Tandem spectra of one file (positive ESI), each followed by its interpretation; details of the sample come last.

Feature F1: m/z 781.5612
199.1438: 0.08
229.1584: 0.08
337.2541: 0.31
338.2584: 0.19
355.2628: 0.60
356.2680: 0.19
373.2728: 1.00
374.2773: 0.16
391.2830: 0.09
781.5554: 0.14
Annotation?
Ion formula C48H77O8+; adduct and structure open. Class: Steroids and steroid derivatives. Observed at 6.1 min.

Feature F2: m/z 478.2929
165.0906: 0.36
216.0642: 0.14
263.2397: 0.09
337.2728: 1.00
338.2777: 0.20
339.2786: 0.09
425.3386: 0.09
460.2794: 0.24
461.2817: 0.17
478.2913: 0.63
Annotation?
[M+H]+ of LPE 18:2, C23H44NO7P (rule-based lipid annotation). Observed at 6.4 min.

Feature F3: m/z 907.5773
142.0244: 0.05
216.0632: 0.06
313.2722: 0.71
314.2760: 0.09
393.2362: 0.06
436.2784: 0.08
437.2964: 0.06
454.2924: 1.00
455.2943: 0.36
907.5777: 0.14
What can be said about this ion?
Ion formula C42H89N2O14P2+; adduct and structure open. Class: Glycerophospholipids. Observed at 6.8 min.

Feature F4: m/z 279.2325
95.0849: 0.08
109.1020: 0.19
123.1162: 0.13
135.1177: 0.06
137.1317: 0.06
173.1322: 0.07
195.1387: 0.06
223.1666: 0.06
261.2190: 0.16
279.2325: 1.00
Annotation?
Ion formula C18H31O2+; adduct and structure open. Observed at 6.8 min.

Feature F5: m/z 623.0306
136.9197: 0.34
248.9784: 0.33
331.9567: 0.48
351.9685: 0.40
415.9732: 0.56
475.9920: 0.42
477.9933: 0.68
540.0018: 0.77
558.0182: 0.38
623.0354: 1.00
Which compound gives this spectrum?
Not annotated. Observed at 7.0 min.

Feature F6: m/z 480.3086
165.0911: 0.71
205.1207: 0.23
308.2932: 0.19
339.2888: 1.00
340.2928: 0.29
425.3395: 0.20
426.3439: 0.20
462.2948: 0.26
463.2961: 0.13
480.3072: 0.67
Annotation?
LPE 18:1, C23H46NO7P, [M+H]+; lysophosphatidylethanolamine by its class-specific fragments. Observed at 7.1 min.

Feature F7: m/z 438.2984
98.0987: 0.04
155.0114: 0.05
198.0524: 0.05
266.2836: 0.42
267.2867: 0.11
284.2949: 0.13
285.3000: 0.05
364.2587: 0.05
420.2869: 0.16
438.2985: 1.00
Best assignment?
Level 3: C21H44NO6P | [M+H]+ | LPE O-16:1 or isomer. Class: ether lysophosphatidylethanolamine. Observed at 7.1 min.

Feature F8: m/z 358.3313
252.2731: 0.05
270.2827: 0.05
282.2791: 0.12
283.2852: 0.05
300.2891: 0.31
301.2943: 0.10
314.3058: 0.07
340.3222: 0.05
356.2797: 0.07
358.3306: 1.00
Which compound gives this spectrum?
Ion formula C21H44NO3+; adduct and structure open. Observed at 7.2 min.

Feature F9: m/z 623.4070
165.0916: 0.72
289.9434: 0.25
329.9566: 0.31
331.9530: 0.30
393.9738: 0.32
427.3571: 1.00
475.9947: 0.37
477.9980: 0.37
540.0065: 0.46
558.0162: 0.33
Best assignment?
No confident match or formula. Observed at 7.2 min.

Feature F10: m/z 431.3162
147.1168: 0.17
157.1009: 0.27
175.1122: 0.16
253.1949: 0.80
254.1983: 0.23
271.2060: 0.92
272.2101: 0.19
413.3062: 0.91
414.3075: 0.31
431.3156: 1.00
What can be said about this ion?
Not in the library, but it fragments like diosgenin (CC1CCC2(OC1)OC1CC3C4CC=C5CC(O)CCC5(C)C4CCC3(C)C1C2C) offset by +15.9949 = +O. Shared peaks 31, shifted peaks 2. That gives C27H42O4 ([M+H]+). The formula is firmer than the structure. Observed at 7.2 min.

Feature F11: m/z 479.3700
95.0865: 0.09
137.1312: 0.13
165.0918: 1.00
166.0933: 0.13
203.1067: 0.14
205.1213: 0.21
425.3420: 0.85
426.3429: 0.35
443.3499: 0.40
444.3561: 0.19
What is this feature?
Ion C29H51O5+, likely [M+H]+ of C29H50O5; structure open. Class: Prenol lipids. Observed at 7.3 min.
Structure candidates for C29H50O5 [M+H]+, most likely first: 0.29 Cc1c(C)c2c(c(C)c1O)CCC(C)(CCCC(C)CCCC(C)(O)CCC(O)C(C)(C)O)O2; 0.07 Cc1c(C)c2c(c(C)c1O)CCC(C)(CCCC(CO)CCCC(CO)CCCC(C)CO)O2; 0.06 CCC(O)C(O)CCC(C)(O)CCCC(C)CCCC1(C)CCc2c(C)c(O)c(C)c(C)c2O1; 0.58 none of these

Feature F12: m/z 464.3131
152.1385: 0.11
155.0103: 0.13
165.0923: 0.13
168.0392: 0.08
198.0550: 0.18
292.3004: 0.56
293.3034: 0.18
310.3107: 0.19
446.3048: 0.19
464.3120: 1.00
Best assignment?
C23H46NO6P, [M+H]+: LPE O-18:2 or an isomer (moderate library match). Compound class: ether lysophosphatidylethanolamine. Observed at 7.4 min.

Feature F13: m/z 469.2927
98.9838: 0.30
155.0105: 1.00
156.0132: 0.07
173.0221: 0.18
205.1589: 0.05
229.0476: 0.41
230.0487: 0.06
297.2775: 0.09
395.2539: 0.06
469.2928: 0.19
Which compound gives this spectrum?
Lipid LPG O-16:1 (C22H45O8P, [M+H]+); chains and positions are not fixed. Observed at 7.4 min.

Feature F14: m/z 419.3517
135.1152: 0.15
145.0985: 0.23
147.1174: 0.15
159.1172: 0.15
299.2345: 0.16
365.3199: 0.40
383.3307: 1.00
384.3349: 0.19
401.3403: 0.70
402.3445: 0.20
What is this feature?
Ion formula C27H47O3+; adduct and structure open. Class: Steroids and steroid derivatives. Observed at 7.5 min.

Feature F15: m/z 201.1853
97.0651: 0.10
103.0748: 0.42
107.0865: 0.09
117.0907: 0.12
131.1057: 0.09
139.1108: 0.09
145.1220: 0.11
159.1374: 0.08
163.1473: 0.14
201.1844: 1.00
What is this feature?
Ion C12H25O2+, likely [M+H]+ of C12H24O2; structure open. Class: Fatty Acyls. Observed at 7.7 min.
Structure candidates for C12H24O2 [M+H]+, most likely first: 0.13 Methyl undecanoate, CCCCCCCCCCC(=O)OC; 0.09 Dodecanoic acid, CCCCCCCCCCCC(=O)O; 0.78 none of these

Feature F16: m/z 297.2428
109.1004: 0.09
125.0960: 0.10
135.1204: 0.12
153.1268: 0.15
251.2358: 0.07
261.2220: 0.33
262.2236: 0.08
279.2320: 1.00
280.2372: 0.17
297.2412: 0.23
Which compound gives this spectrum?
Ion formula C18H33O3+; adduct and structure open. Observed at 7.9 min.

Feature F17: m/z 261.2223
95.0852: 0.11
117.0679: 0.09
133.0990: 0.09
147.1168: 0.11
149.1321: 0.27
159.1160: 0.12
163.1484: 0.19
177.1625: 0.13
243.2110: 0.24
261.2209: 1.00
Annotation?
Ion formula C18H29O+; adduct and structure open. Class: Fatty Acyls. May be an in-source fragment. Observed at 8.0 min.

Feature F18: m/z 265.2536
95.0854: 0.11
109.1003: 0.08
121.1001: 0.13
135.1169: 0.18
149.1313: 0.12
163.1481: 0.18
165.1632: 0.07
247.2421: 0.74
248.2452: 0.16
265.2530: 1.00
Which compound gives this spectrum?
Ion formula C18H33O+; adduct and structure open. Class: Fatty Acyls. Observed at 8.1 min.

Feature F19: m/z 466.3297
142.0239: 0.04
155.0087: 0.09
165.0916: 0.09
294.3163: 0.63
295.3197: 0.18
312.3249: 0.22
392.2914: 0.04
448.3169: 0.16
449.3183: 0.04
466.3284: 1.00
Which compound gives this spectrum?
Ion C23H49NO6P+, likely [M+H]+ of C23H48NO6P; structure open. Class: Glycerophospholipids. Observed at 8.1 min.
Structure candidates for C23H48NO6P [M+H]+, most likely first: 0.09 CCCCCCCCC=CCCCCCCCCNCCOP(=O)(O)OCC(O)CO (in silico); 0.91 none of these

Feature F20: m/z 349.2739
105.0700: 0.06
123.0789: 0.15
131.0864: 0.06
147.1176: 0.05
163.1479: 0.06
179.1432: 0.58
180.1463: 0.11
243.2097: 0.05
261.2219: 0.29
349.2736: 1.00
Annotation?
Ion formula C22H37O3+; adduct and structure open. Observed at 8.2 min.
Structure candidates for C22H36O3 [M+H]+, most likely first: 0.08 12,15-Epoxy-13,14-dimethyleicosa-10,12,14-trienoic acid, CCCCCc1oc(C=CCCCCCCCCC(=O)O)c(C)c1C; 0.07 butanoyl (9Z,12Z,15Z)-octadeca-9,12,15-trienoate, CCC=CCC=CCC=CCCCCCCCC(=O)OC(=O)CCC; 0.04 1-(oxiran-2-yl)ethyl octadeca-9,12,15-trienoate, CCC=CCC=CCC=CCCCCCCCC(=O)OC(C)C1CO1; 0.81 none of these

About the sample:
Organism or sample type: Homo sapiens
Mass spectrometer: maXis
Study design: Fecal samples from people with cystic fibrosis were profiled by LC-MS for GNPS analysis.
Material: feces
Clinical group: cystic fibrosis
Title: CF Fecal study
Tags: cystic fibrosis, fecal
Accession: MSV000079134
